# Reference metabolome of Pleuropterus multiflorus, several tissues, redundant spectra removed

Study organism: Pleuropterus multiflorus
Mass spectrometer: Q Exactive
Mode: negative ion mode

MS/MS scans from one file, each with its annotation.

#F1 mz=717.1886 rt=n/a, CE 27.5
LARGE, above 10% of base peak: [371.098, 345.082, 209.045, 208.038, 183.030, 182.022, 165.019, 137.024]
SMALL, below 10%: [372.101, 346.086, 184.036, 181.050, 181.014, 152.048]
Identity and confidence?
Best ion formula, uncertain: C30H37O20-.
Fragment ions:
- 371.098 C16H19O10-
- 345.082 C14H17O10-
- 209.045 C10H9O5-
- 208.038 C10H8O5-•
- 183.030 C8H7O5-
- 182.022 C8H6O5-•
- 181.050 C9H9O4-
- 181.014 C8H5O5-
- 165.019 C8H5O4-
- 137.024 C7H5O3-

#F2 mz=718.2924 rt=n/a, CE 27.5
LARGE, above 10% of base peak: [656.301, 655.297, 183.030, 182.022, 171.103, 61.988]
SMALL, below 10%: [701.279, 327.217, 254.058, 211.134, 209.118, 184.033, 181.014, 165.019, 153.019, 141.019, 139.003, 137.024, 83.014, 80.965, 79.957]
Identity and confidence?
No annotation.

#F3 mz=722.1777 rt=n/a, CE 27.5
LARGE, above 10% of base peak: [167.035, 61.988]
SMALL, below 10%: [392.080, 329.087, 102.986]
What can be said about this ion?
No confident match or formula.

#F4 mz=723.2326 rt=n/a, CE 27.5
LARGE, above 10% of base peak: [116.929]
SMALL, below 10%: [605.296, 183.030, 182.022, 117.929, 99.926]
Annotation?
Not annotated.

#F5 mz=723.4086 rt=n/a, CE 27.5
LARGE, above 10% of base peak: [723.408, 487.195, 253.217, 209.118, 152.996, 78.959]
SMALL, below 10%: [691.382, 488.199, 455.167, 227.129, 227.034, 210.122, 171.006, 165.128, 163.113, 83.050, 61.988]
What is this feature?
C35H64O13P-; most likely C35H65O13P as [M-H]-. No structure assigned. Class: Glycerophospholipids.
Fragment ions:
- 723.408 C35H64O13P- precursor
- 691.382 C34H60O12P- (loss of CH4O)
- 487.195 C19H36O12P-
- 253.217 C16H29O2-
- 227.129 C12H19O4-
- 209.118 C12H17O3-
- 171.006 C3H8O6P-
- 163.113 C11H15O-
- 152.996 C3H6O5P-
- 83.050 C5H7O-
- 78.959 O3P-

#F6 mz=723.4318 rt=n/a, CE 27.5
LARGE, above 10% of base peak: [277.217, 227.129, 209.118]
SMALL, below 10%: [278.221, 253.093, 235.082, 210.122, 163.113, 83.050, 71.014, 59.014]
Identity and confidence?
No annotation.

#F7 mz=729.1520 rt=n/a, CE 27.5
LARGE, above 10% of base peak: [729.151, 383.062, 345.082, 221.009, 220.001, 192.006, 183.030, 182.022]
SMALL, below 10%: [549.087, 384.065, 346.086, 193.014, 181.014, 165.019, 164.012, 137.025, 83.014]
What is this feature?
Best ion formula, uncertain: C30H33O21-.
Fragment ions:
- 729.151 C30H33O21- precursor
- 383.062 C16H15O11-
- 345.082 C14H17O10-
- 183.030 C8H7O5-
- 182.022 C8H6O5-•
- 165.019 C8H5O4-
- 83.014 C4H3O2-

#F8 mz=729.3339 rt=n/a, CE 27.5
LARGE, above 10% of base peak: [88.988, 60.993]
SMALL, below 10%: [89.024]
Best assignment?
Unknown.

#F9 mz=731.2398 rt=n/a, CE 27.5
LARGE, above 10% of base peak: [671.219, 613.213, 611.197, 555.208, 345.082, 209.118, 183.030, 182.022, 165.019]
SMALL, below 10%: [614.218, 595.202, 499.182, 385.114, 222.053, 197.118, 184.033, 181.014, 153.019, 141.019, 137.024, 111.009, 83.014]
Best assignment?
The ion is best explained as C32H43O19-.
Fragment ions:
- 671.219 C30H39O17- (loss of C2H4O2)
- 613.213 C28H37O15-
- 611.197 C28H35O15-
- 555.208 C26H35O13-
- 499.182 C23H31O12-
- 385.114 C17H21O10-
- 345.082 C14H17O10-
- 209.118 C12H17O3-
- 197.118 C11H17O3-
- 183.030 C8H7O5-
- 182.022 C8H6O5-•
- 181.014 C8H5O5-
- 165.019 C8H5O4-
- 153.019 C7H5O4-
- 141.019 C6H5O4-
- 137.024 C7H5O3-
- 111.009 C5H3O3-
- 83.014 C4H3O2-

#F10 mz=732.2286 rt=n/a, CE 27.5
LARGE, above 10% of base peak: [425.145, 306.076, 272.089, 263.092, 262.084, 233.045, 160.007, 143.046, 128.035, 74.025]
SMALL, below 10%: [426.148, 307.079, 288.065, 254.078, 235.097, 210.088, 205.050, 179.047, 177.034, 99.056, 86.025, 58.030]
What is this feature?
Composition C30H42N3O16S-; not identified further. Class: Carboxylic acids and derivatives.
Fragment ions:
- 306.076 C10H16N3O6S-
- 288.065 C10H14N3O5S-
- 272.089 C10H14N3O6-
- 263.092 C12H13N3O4-•
- 262.084 C12H12N3O4-
- 254.078 C10H12N3O5-
- 235.097 C13H15O4-
- 210.088 C9H12N3O3-
- 205.050 C11H9O4-
- 179.047 C8H7N2O3-
- 160.007 C5H6NO3S-
- 143.046 C5H7N2O3-
- 128.035 C5H6NO3-
- 99.056 C4H7N2O-
- 86.025 C3H4NO2-
- 74.025 C2H4NO2-
- 58.030 C2H4NO-

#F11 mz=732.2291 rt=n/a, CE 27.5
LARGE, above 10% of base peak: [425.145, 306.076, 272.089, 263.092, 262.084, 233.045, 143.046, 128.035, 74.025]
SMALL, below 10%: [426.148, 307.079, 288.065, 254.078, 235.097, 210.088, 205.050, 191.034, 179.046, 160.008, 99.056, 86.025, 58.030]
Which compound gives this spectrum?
Composition C30H42N3O16S-; not identified further. Class: Carboxylic acids and derivatives.
Fragment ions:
- 306.076 C10H16N3O6S-
- 288.065 C10H14N3O5S-
- 272.089 C10H14N3O6-
- 262.084 C12H12N3O4-
- 210.088 C9H12N3O3-
- 179.046 C8H7N2O3-
- 160.008 C5H6NO3S-
- 143.046 C5H7N2O3-
- 128.035 C5H6NO3-
- 99.056 C4H7N2O-
- 86.025 C3H4NO2-
- 74.025 C2H4NO2-
- 58.030 C2H4NO-

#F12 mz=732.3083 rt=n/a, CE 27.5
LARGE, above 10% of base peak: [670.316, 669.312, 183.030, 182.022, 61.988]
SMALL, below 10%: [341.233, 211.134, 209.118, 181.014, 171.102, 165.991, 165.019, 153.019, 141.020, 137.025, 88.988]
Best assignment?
Not annotated.

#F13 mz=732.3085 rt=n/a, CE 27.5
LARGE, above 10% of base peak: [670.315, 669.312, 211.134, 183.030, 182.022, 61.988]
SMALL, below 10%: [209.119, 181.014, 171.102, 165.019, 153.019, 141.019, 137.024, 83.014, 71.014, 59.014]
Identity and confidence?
No annotation.

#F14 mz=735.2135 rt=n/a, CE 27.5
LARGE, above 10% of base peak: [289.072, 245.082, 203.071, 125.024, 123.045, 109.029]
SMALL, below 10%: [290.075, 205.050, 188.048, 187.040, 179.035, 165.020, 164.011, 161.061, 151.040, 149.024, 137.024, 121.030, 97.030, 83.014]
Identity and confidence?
C34H39O18-; most likely C34H40O18 as [M-H]-. No structure assigned.
Fragment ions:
- 289.072 C15H13O6-
- 245.082 C14H13O4-
- 205.050 C11H9O4-
- 203.071 C12H11O3-
- 187.040 C11H7O3-
- 179.035 C9H7O4-
- 161.061 C10H9O2-
- 151.040 C8H7O3-
- 137.024 C7H5O3-
- 125.024 C6H5O3-
- 123.045 C7H7O2-
- 121.030 C7H5O2-
- 109.029 C6H5O2-
- 97.030 C5H5O2-

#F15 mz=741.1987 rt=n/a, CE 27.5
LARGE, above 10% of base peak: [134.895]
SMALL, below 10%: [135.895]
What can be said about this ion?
No annotation.

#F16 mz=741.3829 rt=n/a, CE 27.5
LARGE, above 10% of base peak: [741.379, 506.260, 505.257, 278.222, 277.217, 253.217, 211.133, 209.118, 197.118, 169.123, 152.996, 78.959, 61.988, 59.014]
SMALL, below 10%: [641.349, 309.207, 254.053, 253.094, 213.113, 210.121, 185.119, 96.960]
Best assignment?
No annotation.

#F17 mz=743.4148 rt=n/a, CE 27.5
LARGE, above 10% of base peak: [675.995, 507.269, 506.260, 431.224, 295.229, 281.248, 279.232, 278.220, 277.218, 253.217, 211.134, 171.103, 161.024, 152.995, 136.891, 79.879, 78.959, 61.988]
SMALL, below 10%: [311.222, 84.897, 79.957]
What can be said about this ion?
Not annotated.

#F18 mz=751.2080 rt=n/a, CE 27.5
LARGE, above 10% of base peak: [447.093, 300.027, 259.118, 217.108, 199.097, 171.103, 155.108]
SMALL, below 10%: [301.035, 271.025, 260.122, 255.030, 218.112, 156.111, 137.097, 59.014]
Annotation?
Ion C34H39O19-; neutral C34H40O19, RDBE 15; structure open.
Fragment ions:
- 447.093 C21H19O11-
- 301.035 C15H9O7-
- 300.027 C15H8O7-•
- 259.118 C12H19O6-
- 217.108 C10H17O5-
- 199.097 C10H15O4-
- 171.103 C9H15O3-
- 155.108 C9H15O2-
- 137.097 C9H13O-
- 59.014 C2H3O2-

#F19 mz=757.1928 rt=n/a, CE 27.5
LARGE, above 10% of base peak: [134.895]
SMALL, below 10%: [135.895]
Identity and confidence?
No confident match or formula.

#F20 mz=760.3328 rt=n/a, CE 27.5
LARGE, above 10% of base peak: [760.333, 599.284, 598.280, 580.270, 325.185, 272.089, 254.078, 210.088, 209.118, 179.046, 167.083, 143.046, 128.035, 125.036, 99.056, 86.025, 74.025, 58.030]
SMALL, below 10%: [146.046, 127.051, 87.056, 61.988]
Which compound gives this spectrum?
C34H54N3O14S-; most likely C34H55N3O14S as [M-H]-. No structure assigned. Class: Carboxylic acids and derivatives.
Fragment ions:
- 760.333 C34H54N3O14S- precursor
- 580.270 C28H42N3O8S-
- 325.185 C18H29O3S-
- 272.089 C10H14N3O6-
- 254.078 C10H12N3O5-
- 210.088 C9H12N3O3-
- 209.118 C12H17O3-
- 179.046 C8H7N2O3-
- 167.083 C8H11N2O2-
- 146.046 C5H8NO4-
- 143.046 C5H7N2O3-
- 128.035 C5H6NO3-
- 127.051 C5H7N2O2-
- 125.036 C5H5N2O2-
- 99.056 C4H7N2O-
- 87.056 C3H7N2O-
- 86.025 C3H4NO2-
- 74.025 C2H4NO2-
- 58.030 C2H4NO-

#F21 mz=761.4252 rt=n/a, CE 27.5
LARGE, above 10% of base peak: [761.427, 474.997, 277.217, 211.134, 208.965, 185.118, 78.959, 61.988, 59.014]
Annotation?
No confident match or formula.

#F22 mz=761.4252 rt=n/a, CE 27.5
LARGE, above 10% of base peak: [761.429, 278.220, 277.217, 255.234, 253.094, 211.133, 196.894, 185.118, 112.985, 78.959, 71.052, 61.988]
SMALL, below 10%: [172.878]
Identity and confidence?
Not annotated.

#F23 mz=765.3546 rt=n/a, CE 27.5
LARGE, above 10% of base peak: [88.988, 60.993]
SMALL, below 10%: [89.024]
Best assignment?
No annotation.

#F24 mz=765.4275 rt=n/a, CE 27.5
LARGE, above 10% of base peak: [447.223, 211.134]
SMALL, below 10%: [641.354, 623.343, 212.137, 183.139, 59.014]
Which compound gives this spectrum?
Unassigned.

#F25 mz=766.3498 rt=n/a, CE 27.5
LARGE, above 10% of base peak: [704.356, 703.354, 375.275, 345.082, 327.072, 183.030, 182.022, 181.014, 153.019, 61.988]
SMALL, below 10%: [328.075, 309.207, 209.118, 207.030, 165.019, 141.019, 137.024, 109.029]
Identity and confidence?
Unassigned.
